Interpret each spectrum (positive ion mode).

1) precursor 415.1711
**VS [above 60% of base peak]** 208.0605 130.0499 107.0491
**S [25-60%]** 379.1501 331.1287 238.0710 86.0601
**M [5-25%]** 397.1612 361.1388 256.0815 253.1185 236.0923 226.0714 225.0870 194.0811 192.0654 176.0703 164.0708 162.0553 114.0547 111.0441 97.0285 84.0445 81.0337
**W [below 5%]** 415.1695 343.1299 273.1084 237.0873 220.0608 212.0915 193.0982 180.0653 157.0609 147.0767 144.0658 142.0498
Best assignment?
Ion C18H27N2O9+, likely [M+H]+ of C18H26N2O9; structure open. Eluted at 32 s.
Fragment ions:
- 81.0337: C5H5O+
- 84.0445: C4H6NO+
- 86.0601: C4H8NO+
- 97.0285: C5H5O2+
- 107.0491: C7H7O+
- 111.0441: C6H7O2+
- 114.0547: C5H8NO2+
- 130.0499: C5H8NO3+
- 142.0498: C6H8NO3+
- 147.0767: C5H11N2O3+
- 162.0553: C9H8NO2+
- 164.0708: C9H10NO2+
- 176.0703: C10H10NO2+
- 180.0653: C9H10NO3+
- 192.0654: C10H10NO3+
- 193.0982: C10H13N2O2+
- 194.0811: C10H12NO3+
- 208.0605: C10H10NO4+
- 212.0915: C10H14NO4+
- 225.0870: C10H13N2O4+
- 226.0714: C10H12NO5+
- 236.0923: C12H14NO4+
- 237.0873: C11H13N2O4+
- 238.0710: C11H12NO5+
- 253.1185: C12H17N2O4+
- 256.0815: C11H14NO6+
- 331.1287: C17H19N2O5+ loss of CH8O4
- 343.1299: C18H19N2O5+ loss of H8O4
- 361.1388: C18H21N2O6+ loss of 3 H2O
- 379.1501: C18H23N2O7+ loss of 2 H2O
- 397.1612: C18H25N2O8+ loss of H2O
- 415.1695: C18H27N2O9+ (precursor)

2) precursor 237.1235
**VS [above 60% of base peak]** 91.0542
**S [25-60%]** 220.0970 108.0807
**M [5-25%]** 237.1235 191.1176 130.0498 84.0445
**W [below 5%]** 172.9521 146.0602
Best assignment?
Ion C12H17N2O3+, likely [M+H]+ of C12H16N2O3; structure open. Class: Carboxylic acids and derivatives. Eluted at 64 s.
Possible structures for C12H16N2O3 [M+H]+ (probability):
- 2-amino-5-(benzylamino)-5-oxopentanoic acid, NC(CCC(=O)NCc1ccccc1)C(=O)O (in silico): 22%
- other: 78%
Fragment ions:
- 84.0445: C4H6NO+
- 91.0542: C7H7+
- 108.0807: C7H10N+
- 130.0498: C5H8NO3+
- 191.1176: C11H15N2O+ loss of CH2O2
- 220.0970: C12H14NO3+ loss of NH3
- 237.1235: C12H17N2O3+ (precursor)

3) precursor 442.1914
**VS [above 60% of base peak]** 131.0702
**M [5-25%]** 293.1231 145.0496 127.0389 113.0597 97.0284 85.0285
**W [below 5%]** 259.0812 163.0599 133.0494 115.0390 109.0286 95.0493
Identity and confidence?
Ion C17H32NO12+, likely [M+NH4]+ of C17H28O12; structure open. Eluted at 39 s.
Fragment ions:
- 85.0285: C4H5O2+
- 95.0493: C6H7O+
- 97.0284: C5H5O2+
- 113.0597: C6H9O2+
- 127.0389: C6H7O3+
- 131.0702: C6H11O3+
- 145.0496: C6H9O4+
- 293.1231: C12H21O8+

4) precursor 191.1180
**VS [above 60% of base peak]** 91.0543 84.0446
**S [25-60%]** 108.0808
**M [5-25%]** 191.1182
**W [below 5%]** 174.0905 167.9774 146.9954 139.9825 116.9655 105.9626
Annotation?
Ion C11H15N2O+, likely [M+H]+ of C11H14N2O; structure open. Eluted at 73 s.
Fragment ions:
- 84.0446: C4H6NO+
- 91.0543: C7H7+
- 108.0808: C7H10N+ loss of C4H5NO
- 191.1182: C11H15N2O+ (precursor)

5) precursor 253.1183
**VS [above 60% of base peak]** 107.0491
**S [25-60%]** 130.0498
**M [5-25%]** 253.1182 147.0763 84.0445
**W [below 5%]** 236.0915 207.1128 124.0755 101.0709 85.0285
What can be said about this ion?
Composition C12H17N2O4+; not identified further. Class: Carboxylic acids and derivatives. Eluted at 36 s.
Fragment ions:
- 84.0445: C4H6NO+
- 107.0491: C7H7O+
- 130.0498: C5H8NO3+
- 147.0763: C5H11N2O3+
- 253.1182: C12H17N2O4+ (precursor)

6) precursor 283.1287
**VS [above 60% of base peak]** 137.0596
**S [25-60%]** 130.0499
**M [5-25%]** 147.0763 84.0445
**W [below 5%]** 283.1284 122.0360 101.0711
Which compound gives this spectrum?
Ion C13H19N2O5+, likely [M+H]+ of C13H18N2O5; structure open. Eluted at 36 s.
Possible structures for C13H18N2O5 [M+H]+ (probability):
- COc1cc(CNC(CCC(N)=O)C(=O)O)ccc1O: 13%
- COc1cc(CNC(=O)CCC(N)C(=O)O)ccc1O (in silico): 6%
- other: 81%
Fragment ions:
- 84.0445: C4H6NO+
- 130.0499: C5H8NO3+
- 137.0596: C8H9O2+
- 147.0763: C5H11N2O3+
- 283.1284: C13H19N2O5+ (precursor)

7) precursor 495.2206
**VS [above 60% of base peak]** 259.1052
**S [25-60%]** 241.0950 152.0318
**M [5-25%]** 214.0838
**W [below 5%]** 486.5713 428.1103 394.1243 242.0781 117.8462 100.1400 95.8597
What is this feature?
Composition C24H32N4NaO6+; not identified further. Eluted at 70 s.
Fragment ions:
- 152.0318: C5H7NNaO3+
- 214.0838: C11H13NNaO2+
- 241.0950: C12H14N2NaO2+
- 259.1052: C12H16N2NaO3+

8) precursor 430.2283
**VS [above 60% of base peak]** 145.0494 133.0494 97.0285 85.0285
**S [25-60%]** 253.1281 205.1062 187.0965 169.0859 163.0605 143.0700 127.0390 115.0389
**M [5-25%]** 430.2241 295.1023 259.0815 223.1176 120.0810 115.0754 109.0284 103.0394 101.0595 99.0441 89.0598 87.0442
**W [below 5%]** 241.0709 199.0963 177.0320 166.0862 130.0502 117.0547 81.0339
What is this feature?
Ion C17H36NO11+, likely [M+NH4]+ of C17H32O11; structure open. Eluted at 32 s.
Fragment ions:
- 85.0285: C4H5O2+
- 87.0442: C4H7O2+
- 89.0598: C4H9O2+
- 97.0285: C5H5O2+
- 99.0441: C5H7O2+
- 101.0595: C5H9O2+
- 103.0394: C4H7O3+
- 109.0284: C6H5O2+
- 115.0389: C5H7O3+
- 115.0754: C6H11O2+
- 127.0390: C6H7O3+
- 133.0494: C5H9O4+
- 143.0700: C7H11O3+
- 145.0494: C6H9O4+
- 163.0605: C6H11O5+
- 166.0862: C9H12NO2+
- 169.0859: C9H13O3+
- 187.0965: C9H15O4+
- 199.0963: C10H15O4+
- 205.1062: C9H17O5+
- 223.1176: C9H19O6+
- 253.1281: C10H21O7+
- 430.2241: C17H36NO11+ (precursor)

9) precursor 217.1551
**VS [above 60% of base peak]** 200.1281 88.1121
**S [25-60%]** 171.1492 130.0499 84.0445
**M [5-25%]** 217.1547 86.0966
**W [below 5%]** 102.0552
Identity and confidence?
Ion C10H21N2O3+, likely [M+H]+ of C10H20N2O3; structure open. Eluted at 83 s.
Possible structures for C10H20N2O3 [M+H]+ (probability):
- 2-amino-5-oxo-5-(pentylamino)pentanoic acid, CCCCCNC(=O)CCC(N)C(=O)O: 17%
- CC(C)CCNC(=O)CCC(N)C(=O)O (in silico): 8%
- 2-amino-5-(2-methylbutylamino)-5-oxopentanoic acid, CCC(C)CNC(=O)CCC(N)C(=O)O (in silico): 5%
- other: 70%
Fragment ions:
- 84.0445: C4H6NO+
- 86.0966: C5H12N+
- 88.1121: C5H14N+
- 130.0499: C5H8NO3+ loss of C5H13N
- 171.1492: C9H19N2O+ loss of CH2O2
- 200.1281: C10H18NO3+ loss of NH3
- 217.1547: C10H21N2O3+ (precursor)

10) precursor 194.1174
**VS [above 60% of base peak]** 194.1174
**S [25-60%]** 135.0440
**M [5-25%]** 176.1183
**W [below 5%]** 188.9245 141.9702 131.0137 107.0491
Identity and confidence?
Composition C11H16NO2+; not identified further. Eluted at 79 s.
Fragment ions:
- 107.0491: C7H7O+ loss of C4H9NO
- 135.0440: C8H7O2+ loss of C3H9N
- 194.1174: C11H16NO2+ (precursor)

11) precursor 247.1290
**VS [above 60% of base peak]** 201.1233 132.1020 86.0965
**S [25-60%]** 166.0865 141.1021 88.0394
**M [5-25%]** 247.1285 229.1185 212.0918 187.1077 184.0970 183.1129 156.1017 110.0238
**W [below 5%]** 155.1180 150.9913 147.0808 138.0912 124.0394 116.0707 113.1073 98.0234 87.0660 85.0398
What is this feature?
Level 2: aspartylleucine | C10H18N2O5 | [M+H]+ | CC(C)CC(NC(=O)C(N)CC(=O)O)C(=O)O No standard was run, so an isomer is possible. Eluted at 45 s.
Fragment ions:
- 85.0398: C3H5N2O+
- 86.0965: C5H12N+
- 88.0394: C3H6NO2+
- 98.0234: C4H4NO2+
- 110.0238: C5H4NO2+
- 113.1073: C6H13N2+
- 116.0707: C5H10NO2+
- 124.0394: C6H6NO2+
- 132.1020: C6H14NO2+
- 141.1021: C7H13N2O+
- 155.1180: C8H15N2O+ loss of C2H4O4
- 156.1017: C8H14NO2+ loss of C2H5NO3
- 166.0865: C9H12NO2+ loss of CH7NO3
- 183.1129: C9H15N2O2+ loss of CH2O2 + H2O
- 184.0970: C9H14NO3+ loss of CH5NO2
- 187.1077: C8H15N2O3+ loss of C2H4O2
- 201.1233: C9H17N2O3+ loss of CH2O2
- 212.0918: C10H14NO4+ loss of H2O + NH3
- 229.1185: C10H17N2O4+ loss of H2O
- 247.1285: C10H19N2O5+ (precursor)

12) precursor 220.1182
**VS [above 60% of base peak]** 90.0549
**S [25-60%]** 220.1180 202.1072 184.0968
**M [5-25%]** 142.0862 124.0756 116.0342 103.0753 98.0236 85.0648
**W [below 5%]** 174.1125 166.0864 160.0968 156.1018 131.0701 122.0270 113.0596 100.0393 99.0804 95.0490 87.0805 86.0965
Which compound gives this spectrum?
Neutral formula C9H17NO5 ([M+H]+); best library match pantothenic acid, SMILES C(=O)(NCCC(=O)O)C(O)C(C)(C)CO. Eluted at 33 s.
Fragment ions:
- 85.0648: C5H9O+
- 86.0965: C5H12N+
- 87.0805: C5H11O+
- 90.0549: C3H8NO2+
- 95.0490: C6H7O+
- 98.0236: C4H4NO2+
- 100.0393: C4H6NO2+
- 103.0753: C5H11O2+ (*C(O)C(C)(C)CO)
- 113.0596: C6H9O2+
- 116.0342: C4H6NO3+ (*C(=O)NCCC(=O)O)
- 124.0756: C7H10NO+ loss of C2H8O4
- 131.0701: C6H11O3+ (*C(=O)C(O)C(C)(C)CO)
- 142.0862: C7H12NO2+ loss of C2H6O3
- 156.1018: C8H14NO2+ loss of CH2O2 + H2O
- 160.0968: C7H14NO3+ (*CNC(=O)C(O)C(C)(C)CO)
- 166.0864: C9H12NO2+ loss of 3 H2O
- 174.1125: C8H16NO3+ loss of CH2O2
- 184.0968: C9H14NO3+ loss of 2 H2O
- 202.1072: C9H16NO4+ loss of H2O
- 220.1180: C9H18NO5+ (precursor)

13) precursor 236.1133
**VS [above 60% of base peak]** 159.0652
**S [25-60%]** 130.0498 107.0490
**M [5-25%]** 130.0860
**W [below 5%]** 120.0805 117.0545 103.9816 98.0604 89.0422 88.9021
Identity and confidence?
Composition C9H18NO6+; not identified further. Eluted at 34 s.
Fragment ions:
- 107.0490: C7H7O+
- 159.0652: C7H11O4+ loss of C2H7NO2

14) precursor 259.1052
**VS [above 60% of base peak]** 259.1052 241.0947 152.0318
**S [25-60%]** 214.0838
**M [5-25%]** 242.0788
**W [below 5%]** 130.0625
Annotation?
Ion C12H16N2NaO3+, likely [M+Na]+ of C12H16N2O3; structure open. Eluted at 67 s.
Possible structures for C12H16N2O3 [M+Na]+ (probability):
- 2-amino-5-(benzylamino)-5-oxopentanoic acid, NC(CCC(=O)NCc1ccccc1)C(=O)O (in silico): 13%
- 2-amino-5-(4-methylanilino)-5-oxopentanoic acid, Cc1ccc(NC(=O)CCC(N)C(=O)O)cc1: 12%
- other: 75%
Fragment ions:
- 152.0318: C5H7NNaO3+
- 214.0838: C11H13NNaO2+ loss of CH3NO
- 241.0947: C12H14N2NaO2+ loss of H2O
- 242.0788: C12H13NNaO3+ loss of NH3
- 259.1052: C12H16N2NaO3+ (precursor)

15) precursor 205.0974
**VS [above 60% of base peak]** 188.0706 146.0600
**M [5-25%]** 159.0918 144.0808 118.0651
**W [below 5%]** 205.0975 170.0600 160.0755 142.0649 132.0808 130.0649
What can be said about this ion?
Putatively Tryptophan (C11H12N2O2, [M+H]+): NC(Cc1c[nH]c2ccccc12)C(=O)O The isomer O=C(O)CNCc1c[nH]c2ccccc12 fits about as well. Eluted at 71 s.
Fragment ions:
- 118.0651: C8H8N+ loss of C3H5NO2
- 130.0649: C9H8N+ loss of C2H5NO2
- 132.0808: C9H10N+ loss of C2H3NO2
- 142.0649: C10H8N+ loss of CH5NO2
- 144.0808: C10H10N+ loss of CH3NO2
- 146.0600: C9H8NO+ loss of C2H5NO
- 159.0918: C10H11N2+ loss of CH2O2
- 160.0755: C10H10NO+ loss of CH3NO
- 170.0600: C11H8NO+ loss of H2O + NH3
- 188.0706: C11H10NO2+ loss of NH3
- 205.0975: C11H13N2O2+ (precursor)

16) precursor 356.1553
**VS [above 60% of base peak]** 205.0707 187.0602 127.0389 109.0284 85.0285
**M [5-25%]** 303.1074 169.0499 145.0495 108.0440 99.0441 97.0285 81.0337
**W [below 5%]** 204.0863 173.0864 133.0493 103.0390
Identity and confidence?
Ion C13H26NO10+, likely [M+NH4]+ of C13H22O10; structure open. Eluted at 46 s.
Fragment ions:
- 81.0337: C5H5O+
- 85.0285: C4H5O2+
- 97.0285: C5H5O2+
- 99.0441: C5H7O2+
- 109.0284: C6H5O2+
- 127.0389: C6H7O3+
- 145.0495: C6H9O4+
- 169.0499: C8H9O4+
- 187.0602: C8H11O5+
- 205.0707: C8H13O6+
- 303.1074: C13H19O8+ loss of 2 H2O + NH3

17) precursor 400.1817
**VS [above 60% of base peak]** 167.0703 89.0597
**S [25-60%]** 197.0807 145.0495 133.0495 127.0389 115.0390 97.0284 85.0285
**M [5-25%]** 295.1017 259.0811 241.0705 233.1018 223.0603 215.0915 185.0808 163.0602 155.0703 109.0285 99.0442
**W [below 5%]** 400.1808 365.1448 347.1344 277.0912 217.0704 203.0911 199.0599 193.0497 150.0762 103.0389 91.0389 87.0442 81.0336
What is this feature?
Ion C15H30NO11+, likely [M+NH4]+ of C15H26O11; structure open. Eluted at 31 s.
Fragment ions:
- 85.0285: C4H5O2+
- 89.0597: C4H9O2+
- 97.0284: C5H5O2+
- 99.0442: C5H7O2+
- 109.0285: C6H5O2+
- 115.0390: C5H7O3+
- 127.0389: C6H7O3+
- 133.0495: C5H9O4+
- 145.0495: C6H9O4+
- 150.0762: C5H12NO4+
- 155.0703: C8H11O3+
- 163.0602: C6H11O5+
- 167.0703: C9H11O3+
- 185.0808: C9H13O4+
- 197.0807: C10H13O4+
- 215.0915: C10H15O5+
- 233.1018: C10H17O6+
- 295.1017: C11H19O9+
- 400.1808: C15H30NO11+ (precursor)

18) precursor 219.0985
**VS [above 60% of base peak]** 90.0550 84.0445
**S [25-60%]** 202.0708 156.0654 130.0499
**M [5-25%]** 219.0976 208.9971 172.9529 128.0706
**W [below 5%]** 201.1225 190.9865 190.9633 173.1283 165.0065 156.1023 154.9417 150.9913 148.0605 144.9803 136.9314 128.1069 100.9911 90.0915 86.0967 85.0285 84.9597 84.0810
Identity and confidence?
Level 3: C8H14N2O5 | [M+H]+ | Gamma-Glutamylalanine or isomer | CC(NC(=O)CCC(N)C(=O)O)C(=O)O. Eluted at 31 s.
Fragment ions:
- 84.0445: C4H6NO+
- 90.0550: C3H8NO2+
- 128.0706: C6H10NO2+ loss of C2H5NO3
- 130.0499: C5H8NO3+ loss of C3H7NO2
- 156.0654: C7H10NO3+ loss of CH5NO2
- 202.0708: C8H12NO5+ loss of NH3
- 219.0976: C8H15N2O5+ (precursor)

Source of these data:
Organism: Cucumis melo and Bacillus subtilis
MS platform: Q Exactive
Preparation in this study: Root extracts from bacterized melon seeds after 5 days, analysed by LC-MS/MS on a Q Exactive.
Sample metadata: setting: root position: mitad; time: 5 days; material: seed root; strain: FZB42
Title: Bacterized roots 3
Accession: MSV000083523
